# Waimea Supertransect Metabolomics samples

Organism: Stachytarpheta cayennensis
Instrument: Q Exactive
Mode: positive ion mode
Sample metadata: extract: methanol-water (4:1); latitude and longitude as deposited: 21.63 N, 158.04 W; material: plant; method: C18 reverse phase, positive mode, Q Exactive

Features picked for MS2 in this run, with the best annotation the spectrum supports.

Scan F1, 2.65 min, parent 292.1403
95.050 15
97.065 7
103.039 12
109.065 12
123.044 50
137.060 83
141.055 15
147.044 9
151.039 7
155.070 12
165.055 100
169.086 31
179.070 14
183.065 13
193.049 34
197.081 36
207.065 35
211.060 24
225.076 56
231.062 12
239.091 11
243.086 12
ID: Likely formula C12H18O7 ([M+NH4]+, ion C12H22NO7+). (p = 0.96).
Ranked candidates for C12H18O7 [M+NH4]+: COC(=O)C1C(OC)OC(O)C2C(C)OC(=O)CC12: 0.10; other: 0.90
Assigned peaks: 95.050: C6H7O+; 97.065: C6H9O+; 103.039: C4H7O3+; 109.065: C7H9O+; 123.044: C7H7O2+; 137.060: C8H9O2+; 141.055: C7H9O3+; 147.044: C9H7O2+; 151.039: C8H7O3+; 155.070: C8H11O3+; 165.055: C9H9O3+; 169.086: C9H13O3+; 179.070: C10H11O3+; 183.065: C9H11O4+; 193.049: C10H9O4+; 197.081: C10H13O4+; 207.065: C11H11O4+; 211.060: C10H11O5+; 225.076: C11H13O5+; 243.086: C11H15O6+

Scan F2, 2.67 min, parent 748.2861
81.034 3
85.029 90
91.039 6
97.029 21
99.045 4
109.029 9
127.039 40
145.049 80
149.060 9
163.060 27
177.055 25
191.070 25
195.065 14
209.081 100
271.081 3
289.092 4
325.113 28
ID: Likely formula C29H46O21 ([M+NH4]+, ion C29H50NO21+). Class: Prenol lipids. (p = 0.99).
Ranked candidates for C29H46O21 [M+NH4]+: COC(=O)C1=COC(OC2OC(COC3OC(CO)C(O)C(O)C3O)C(O)C(O)C2OC2OC(CO)C(O)C(O)C2O)C2C1C(O)CC2(C)O (in silico): 0.06; COC(=O)C1=COC(OC2OC(COC3OC(COC4OC(CO)C(O)C(O)C4O)C(O)C(O)C3O)C(O)C(O)C2O)C2C1C(O)CC2(C)O (in silico): 0.04; COC(=O)C1=COC(OC2OC(COC3OC(CO)C(O)C(O)C3OC3OC(CO)C(O)C(O)C3O)C(O)C(O)C2O)C2C1C(O)CC2(C)O (in silico): 0.03; other: 0.87
Assigned peaks: 85.029: C4H5O2+; 91.039: C3H7O3+; 97.029: C5H5O2+; 109.029: C6H5O2+; 127.039: C6H7O3+; 145.049: C6H9O4+; 149.060: C9H9O2+; 163.060: C6H11O5+; 177.055: C10H9O3+; 191.070: C11H11O3+; 195.065: C10H11O4+; 209.081: C11H13O4+

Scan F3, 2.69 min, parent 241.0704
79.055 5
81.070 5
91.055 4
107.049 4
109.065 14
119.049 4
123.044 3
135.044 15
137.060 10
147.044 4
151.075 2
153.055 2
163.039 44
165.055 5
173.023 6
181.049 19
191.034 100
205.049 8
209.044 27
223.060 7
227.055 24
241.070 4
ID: Likely formula C11H12O6 ([M+H]+, ion C11H13O6+). (p = 0.94).
Assigned peaks: 79.055: C6H7+; 81.070: C6H9+; 109.065: C7H9O+; 119.049: C8H7O+; 135.044: C8H7O2+; 137.060: C8H9O2+; 163.039: C9H7O3+; 165.055: C9H9O3+; 181.049: C9H9O4+; 191.034: C10H7O4+; 205.049: C11H9O4+; 209.044: C10H9O5+; 223.060: C11H11O5+; 227.055: C10H11O6+; 241.070: C11H13O6+ precursor

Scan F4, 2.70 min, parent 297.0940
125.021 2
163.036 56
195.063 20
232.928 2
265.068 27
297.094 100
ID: Likely formula C12H18O7 ([M+Na]+, ion C12H18NaO7+). (p = 0.99).
Assigned peaks: 163.036: C7H8NaO3+; 195.063: C8H12NaO4+; 265.068: C11H14NaO6+; 297.094: C12H18NaO7+ precursor

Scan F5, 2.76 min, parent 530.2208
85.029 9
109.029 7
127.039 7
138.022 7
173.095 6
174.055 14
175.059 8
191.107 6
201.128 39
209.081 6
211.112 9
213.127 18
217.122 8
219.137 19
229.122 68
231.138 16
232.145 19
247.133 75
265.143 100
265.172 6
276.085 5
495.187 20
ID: Likely formula C24H32O12 ([M+NH4]+, ion C24H36NO12+). (p = 0.96).
Assigned peaks: 85.029: C4H5O2+; 109.029: C6H5O2+; 127.039: C6H7O3+; 174.055: C10H8NO2+; 191.107: C12H15O2+; 201.128: C14H17O+; 209.081: C11H13O4+; 211.112: C15H15O+; 213.127: C15H17O+; 217.122: C14H17O2+; 219.137: C14H19O2+; 229.122: C15H17O2+; 231.138: C15H19O2+; 247.133: C15H19O3+; 265.143: C15H21O4+; 495.187: C24H31O11+

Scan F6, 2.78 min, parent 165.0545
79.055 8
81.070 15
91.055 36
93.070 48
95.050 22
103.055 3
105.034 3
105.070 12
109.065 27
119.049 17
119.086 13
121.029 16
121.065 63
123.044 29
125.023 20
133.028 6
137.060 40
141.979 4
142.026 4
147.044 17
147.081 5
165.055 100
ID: Composition C9H9O3+; not identified further. May be an in-source fragment. (p = 1.00).
Assigned peaks: 79.055: C6H7+; 81.070: C6H9+; 91.055: C7H7+; 93.070: C7H9+; 95.050: C6H7O+; 103.055: C8H7+; 105.034: C7H5O+; 109.065: C7H9O+; 119.049: C8H7O+; 121.029: C7H5O2+; 121.065: C8H9O+; 123.044: C7H7O2+; 125.023: C6H5O3+; 133.028: C8H5O2+; 137.060: C8H9O2+; 147.044: C9H7O2+; 165.055: C9H9O3+ precursor

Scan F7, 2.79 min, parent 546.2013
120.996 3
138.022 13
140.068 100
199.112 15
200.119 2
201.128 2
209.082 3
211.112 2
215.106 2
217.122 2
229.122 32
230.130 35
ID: Formula only (level 4): C26H24FN9O4, [M+H]+.

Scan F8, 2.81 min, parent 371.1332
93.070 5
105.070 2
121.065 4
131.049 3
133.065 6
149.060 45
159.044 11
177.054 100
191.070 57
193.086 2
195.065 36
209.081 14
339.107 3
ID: Composition C17H23O9+; not identified further. (p = 0.99).
Assigned peaks: 93.070: C7H9+; 121.065: C8H9O+; 133.065: C9H9O+; 149.060: C9H9O2+; 159.044: C10H7O2+; 177.054: C10H9O3+; 191.070: C11H11O3+; 195.065: C10H11O4+; 209.081: C11H13O4+

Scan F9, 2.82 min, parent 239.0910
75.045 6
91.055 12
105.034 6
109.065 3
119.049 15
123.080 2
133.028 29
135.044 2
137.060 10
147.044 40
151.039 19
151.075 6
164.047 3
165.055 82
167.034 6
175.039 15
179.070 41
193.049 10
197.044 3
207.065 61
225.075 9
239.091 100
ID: Composition C12H15O5+; not identified further. (p = 1.00).
Assigned peaks: 75.045: C3H7O2+; 91.055: C7H7+; 105.034: C7H5O+; 119.049: C8H7O+; 133.028: C8H5O2+; 137.060: C8H9O2+; 147.044: C9H7O2+; 151.039: C8H7O3+; 151.075: C9H11O2+; 165.055: C9H9O3+; 167.034: C8H7O4+; 175.039: C10H7O3+; 179.070: C10H11O3+; 193.049: C10H9O4+; 197.044: C9H9O5+; 207.065: C11H11O4+; 225.075: C11H13O5+; 239.091: C12H15O5+ precursor

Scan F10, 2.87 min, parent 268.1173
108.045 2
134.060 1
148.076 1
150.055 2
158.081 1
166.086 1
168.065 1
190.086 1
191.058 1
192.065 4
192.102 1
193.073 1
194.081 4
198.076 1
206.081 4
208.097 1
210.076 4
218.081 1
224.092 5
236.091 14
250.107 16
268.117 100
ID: Composition C13H18NO5+; not identified further. (p = 1.00).
Assigned peaks: 108.045: C6H6NO+; 134.060: C8H8NO+; 148.076: C9H10NO+; 150.055: C8H8NO2+; 158.081: C7H12NO3+; 166.086: C9H12NO2+; 168.065: C8H10NO3+; 190.086: C11H12NO2+; 192.065: C10H10NO3+; 192.102: C11H14NO2+; 194.081: C10H12NO3+; 198.076: C9H12NO4+; 206.081: C11H12NO3+; 208.097: C11H14NO3+; 210.076: C10H12NO4+; 218.081: C12H12NO3+; 224.092: C11H14NO4+; 236.091: C12H14NO4+; 250.107: C13H16NO4+; 268.117: C13H18NO5+ precursor

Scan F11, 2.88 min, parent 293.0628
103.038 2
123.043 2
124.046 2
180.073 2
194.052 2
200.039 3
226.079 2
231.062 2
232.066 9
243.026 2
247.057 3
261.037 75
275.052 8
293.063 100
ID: Composition C12H14NaO7+; not identified further. This ion alone may not settle the call. (p = 0.98).
Assigned peaks: 247.057: C11H12NaO5+; 261.037: C11H10NaO6+; 275.052: C12H12NaO6+; 293.063: C12H14NaO7+ precursor

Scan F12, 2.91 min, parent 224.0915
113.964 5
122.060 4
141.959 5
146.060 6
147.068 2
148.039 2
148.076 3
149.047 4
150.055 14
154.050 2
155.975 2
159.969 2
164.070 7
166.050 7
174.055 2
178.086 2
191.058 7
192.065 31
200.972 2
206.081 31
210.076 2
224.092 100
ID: Composition C11H14NO4+; not identified further. (p = 0.99).
Assigned peaks: 122.060: C7H8NO+; 146.060: C9H8NO+; 148.039: C8H6NO2+; 148.076: C9H10NO+; 149.047: C8H7NO2+•; 150.055: C8H8NO2+; 154.050: C7H8NO3+; 164.070: C9H10NO2+; 166.050: C8H8NO3+; 174.055: C10H8NO2+; 178.086: C10H12NO2+; 191.058: C10H9NO3+•; 192.065: C10H10NO3+; 206.081: C11H12NO3+; 210.076: C10H12NO4+; 224.092: C11H14NO4+ precursor

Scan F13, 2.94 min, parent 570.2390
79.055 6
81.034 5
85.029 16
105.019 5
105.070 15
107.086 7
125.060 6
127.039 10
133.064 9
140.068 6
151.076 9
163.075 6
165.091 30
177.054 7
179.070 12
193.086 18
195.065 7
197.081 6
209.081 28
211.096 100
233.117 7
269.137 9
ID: Likely formula C23H36O15 ([M+NH4]+, ion C23H40NO15+). Class: Prenol lipids. (p = 0.94).
Assigned peaks: 79.055: C6H7+; 81.034: C5H5O+; 85.029: C4H5O2+; 105.019: C3H5O4+; 105.070: C8H9+; 107.086: C8H11+; 125.060: C7H9O2+; 127.039: C6H7O3+; 133.064: C9H9O+; 151.076: C9H11O2+; 163.075: C10H11O2+; 165.091: C10H13O2+; 177.054: C10H9O3+; 179.070: C10H11O3+; 193.086: C11H13O3+; 195.065: C10H11O4+; 197.081: C10H13O4+; 209.081: C11H13O4+; 211.096: C11H15O4+

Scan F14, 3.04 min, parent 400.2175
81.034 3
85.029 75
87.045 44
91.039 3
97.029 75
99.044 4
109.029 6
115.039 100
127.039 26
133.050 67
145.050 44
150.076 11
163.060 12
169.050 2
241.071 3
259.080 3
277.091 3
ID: Likely formula C16H30O10 ([M+NH4]+, ion C16H34NO10+). Class: Fatty Acyls. (p = 0.99).
Ranked candidates for C16H30O10 [M+NH4]+: CC(C)CCOC1OC(COC2OCC(O)C(O)C2O)C(O)C(O)C1O: 0.13; CCCCCOC1OC(COC2OCC(O)C(O)C2O)C(O)C(O)C1O (in silico): 0.07; other: 0.80
Assigned peaks: 85.029: C4H5O2+; 87.045: C4H7O2+; 97.029: C5H5O2+; 109.029: C6H5O2+; 115.039: C5H7O3+; 127.039: C6H7O3+; 133.050: C5H9O4+; 145.050: C6H9O4+; 150.076: C5H12NO4+; 163.060: C6H11O5+

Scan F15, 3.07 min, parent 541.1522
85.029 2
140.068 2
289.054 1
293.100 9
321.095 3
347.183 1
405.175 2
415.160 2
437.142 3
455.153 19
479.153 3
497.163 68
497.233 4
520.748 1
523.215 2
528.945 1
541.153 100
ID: Likely formula C22H30O14 ([M+Na]+, ion C22H30NaO14+). (p = 0.95).
Ranked candidates for C22H30O14 [M+Na]+: O=C(O)CC(=O)OCC1OC(OCC2OC(OCc3ccccc3)C(O)C(O)C2O)C(O)C(O)C1O (in silico): 0.09; O=C(O)CC(=O)OCC1OC(OC2C(CO)OC(OCc3ccccc3)C(O)C2O)C(O)C(O)C1O (in silico): 0.03; other: 0.88
Assigned peaks: 293.100: C13H18NaO6+; 321.095: C14H18NaO7+; 455.153: C19H28NaO11+; 497.163: C21H30NaO12+; 541.153: C22H30NaO14+ precursor

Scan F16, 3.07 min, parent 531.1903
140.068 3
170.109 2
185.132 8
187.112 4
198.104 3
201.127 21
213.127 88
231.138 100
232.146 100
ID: Level 4: C26H23FN8O4 | [M+H]+.
Assigned peaks: 185.132: C14H17+

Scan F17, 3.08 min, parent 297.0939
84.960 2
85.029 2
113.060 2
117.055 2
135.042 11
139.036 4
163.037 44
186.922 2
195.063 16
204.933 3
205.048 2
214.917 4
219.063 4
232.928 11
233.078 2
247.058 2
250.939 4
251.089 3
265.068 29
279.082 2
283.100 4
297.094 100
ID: Likely formula C12H18O7 ([M+Na]+, ion C12H18NaO7+). (p = 0.97).
Assigned peaks: 113.060: C6H9O2+; 135.042: C6H8NaO2+; 139.036: C5H8NaO3+; 163.037: C7H8NaO3+; 195.063: C8H12NaO4+; 205.048: C9H10NaO4+; 219.063: C10H12NaO4+; 251.089: C11H16NaO5+; 297.094: C12H18NaO7+ precursor

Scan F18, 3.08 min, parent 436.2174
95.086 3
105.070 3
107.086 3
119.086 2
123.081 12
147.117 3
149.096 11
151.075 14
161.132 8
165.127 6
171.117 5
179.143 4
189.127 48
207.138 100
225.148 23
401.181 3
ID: Likely formula C19H30O10 ([M+NH4]+, ion C19H34NO10+). (p = 0.98).
Assigned peaks: 123.081: C8H11O+; 149.096: C10H13O+; 151.075: C9H11O2+; 161.132: C12H17+; 165.127: C11H17O+; 171.117: C13H15+; 179.143: C12H19O+; 189.127: C13H17O+; 207.138: C13H19O2+; 225.148: C13H21O3+

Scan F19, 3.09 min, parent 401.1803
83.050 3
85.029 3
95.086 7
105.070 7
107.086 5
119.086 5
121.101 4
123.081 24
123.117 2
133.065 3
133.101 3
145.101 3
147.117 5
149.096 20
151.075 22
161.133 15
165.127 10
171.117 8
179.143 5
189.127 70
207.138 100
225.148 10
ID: Likely formula C19H28O9 ([M+H]+, ion C19H29O9+). (p = 0.80).
Assigned peaks: 95.086: C7H11+; 105.070: C8H9+; 107.086: C8H11+; 119.086: C9H11+; 123.081: C8H11O+; 147.117: C11H15+; 149.096: C10H13O+; 151.075: C9H11O2+; 161.133: C12H17+; 165.127: C11H17O+; 171.117: C13H15+; 179.143: C12H19O+; 189.127: C13H17O+; 207.138: C13H19O2+; 225.148: C13H21O3+

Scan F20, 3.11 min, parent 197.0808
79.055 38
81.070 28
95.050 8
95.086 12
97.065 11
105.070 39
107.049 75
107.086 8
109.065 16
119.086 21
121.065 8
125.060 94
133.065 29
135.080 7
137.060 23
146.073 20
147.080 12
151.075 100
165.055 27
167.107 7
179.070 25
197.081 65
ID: Likely formula C10H12O4 ([M+H]+, ion C10H13O4+). (p = 0.82).
Assigned peaks: 79.055: C6H7+; 81.070: C6H9+; 95.050: C6H7O+; 95.086: C7H11+; 97.065: C6H9O+; 105.070: C8H9+; 107.049: C7H7O+; 107.086: C8H11+; 109.065: C7H9O+; 119.086: C9H11+; 121.065: C8H9O+; 125.060: C7H9O2+; 133.065: C9H9O+; 135.080: C9H11O+; 137.060: C8H9O2+; 151.075: C9H11O2+; 165.055: C9H9O3+; 179.070: C10H11O3+; 197.081: C10H13O4+ precursor

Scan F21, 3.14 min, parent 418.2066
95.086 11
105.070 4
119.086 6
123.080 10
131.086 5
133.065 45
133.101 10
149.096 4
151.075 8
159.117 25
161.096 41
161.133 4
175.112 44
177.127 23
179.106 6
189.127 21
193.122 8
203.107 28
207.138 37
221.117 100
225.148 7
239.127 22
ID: Likely formula C19H28O9 ([M+NH4]+, ion C19H32NO9+). (p = 0.97).
Assigned peaks: 95.086: C7H11+; 105.070: C8H9+; 119.086: C9H11+; 123.080: C8H11O+; 131.086: C10H11+; 133.065: C9H9O+; 133.101: C10H13+; 149.096: C10H13O+; 151.075: C9H11O2+; 159.117: C12H15+; 161.096: C11H13O+; 175.112: C12H15O+; 177.127: C12H17O+; 179.106: C11H15O2+; 189.127: C13H17O+; 203.107: C13H15O2+; 207.138: C13H19O2+; 221.117: C13H17O3+; 225.148: C13H21O3+; 239.127: C13H19O4+

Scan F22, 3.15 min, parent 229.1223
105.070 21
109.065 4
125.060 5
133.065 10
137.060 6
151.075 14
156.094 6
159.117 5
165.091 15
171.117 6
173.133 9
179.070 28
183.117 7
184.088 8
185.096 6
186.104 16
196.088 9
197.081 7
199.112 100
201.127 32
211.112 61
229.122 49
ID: Composition C15H17O2+; not identified further. (p = 1.00).
Assigned peaks: 105.070: C8H9+; 109.065: C7H9O+; 125.060: C7H9O2+; 133.065: C9H9O+; 137.060: C8H9O2+; 151.075: C9H11O2+; 159.117: C12H15+; 165.091: C10H13O2+; 171.117: C13H15+; 173.133: C13H17+; 183.117: C14H15+; 185.096: C13H13O+; 186.104: C13H14O+•; 199.112: C14H15O+; 201.127: C14H17O+; 211.112: C15H15O+; 229.122: C15H17O2+ precursor

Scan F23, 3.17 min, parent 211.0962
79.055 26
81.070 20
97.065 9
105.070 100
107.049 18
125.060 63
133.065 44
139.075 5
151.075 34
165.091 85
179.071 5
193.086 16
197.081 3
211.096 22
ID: Composition C11H15O4+; not identified further. (p = 1.00).
Ranked candidates for C11H14O4 [M+H]+: COC(=O)C1CC=CC2(C)COC(=O)C12: 0.04; COC(=O)C1CC=CC2C(C)OC(=O)C12: 0.03; COC(=O)C1COC(=O)C2=C(C)CCC21 (in silico): 0.03; other: 0.90
Assigned peaks: 79.055: C6H7+; 81.070: C6H9+; 97.065: C6H9O+; 105.070: C8H9+; 107.049: C7H7O+; 125.060: C7H9O2+; 133.065: C9H9O+; 139.075: C8H11O2+; 151.075: C9H11O2+; 165.091: C10H13O2+; 179.071: C10H11O3+; 193.086: C11H13O3+; 211.096: C11H15O4+ precursor

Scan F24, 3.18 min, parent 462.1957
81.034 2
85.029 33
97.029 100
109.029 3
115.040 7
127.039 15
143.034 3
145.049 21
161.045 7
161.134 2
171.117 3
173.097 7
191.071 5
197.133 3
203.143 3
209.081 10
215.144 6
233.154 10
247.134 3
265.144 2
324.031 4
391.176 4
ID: Likely formula C20H28O11 ([M+NH4]+, ion C20H32NO11+). Class: Organooxygen compounds. (p = 0.93).
Assigned peaks: 85.029: C4H5O2+; 97.029: C5H5O2+; 115.040: C5H7O3+; 127.039: C6H7O3+; 145.049: C6H9O4+; 161.045: C6H9O5+; 173.097: C12H13O+; 191.071: C11H11O3+; 209.081: C11H13O4+; 215.144: C15H19O+; 233.154: C15H21O2+

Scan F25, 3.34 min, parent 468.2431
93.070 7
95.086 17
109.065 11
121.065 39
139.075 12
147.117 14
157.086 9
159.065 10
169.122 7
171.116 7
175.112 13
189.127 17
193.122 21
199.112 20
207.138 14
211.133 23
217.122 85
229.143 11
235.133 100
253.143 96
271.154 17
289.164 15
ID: Likely formula C20H34O11 ([M+NH4]+, ion C20H38NO11+). (p = 0.99).
Assigned peaks: 93.070: C7H9+; 95.086: C7H11+; 109.065: C7H9O+; 121.065: C8H9O+; 139.075: C8H11O2+; 147.117: C11H15+; 157.086: C8H13O3+; 159.065: C7H11O4+; 169.122: C10H17O2+; 171.116: C13H15+; 175.112: C12H15O+; 189.127: C13H17O+; 193.122: C12H17O2+; 199.112: C14H15O+; 207.138: C13H19O2+; 211.133: C12H19O3+; 217.122: C14H17O2+; 229.143: C12H21O4+; 235.133: C14H19O3+; 253.143: C14H21O4+; 271.154: C14H23O5+
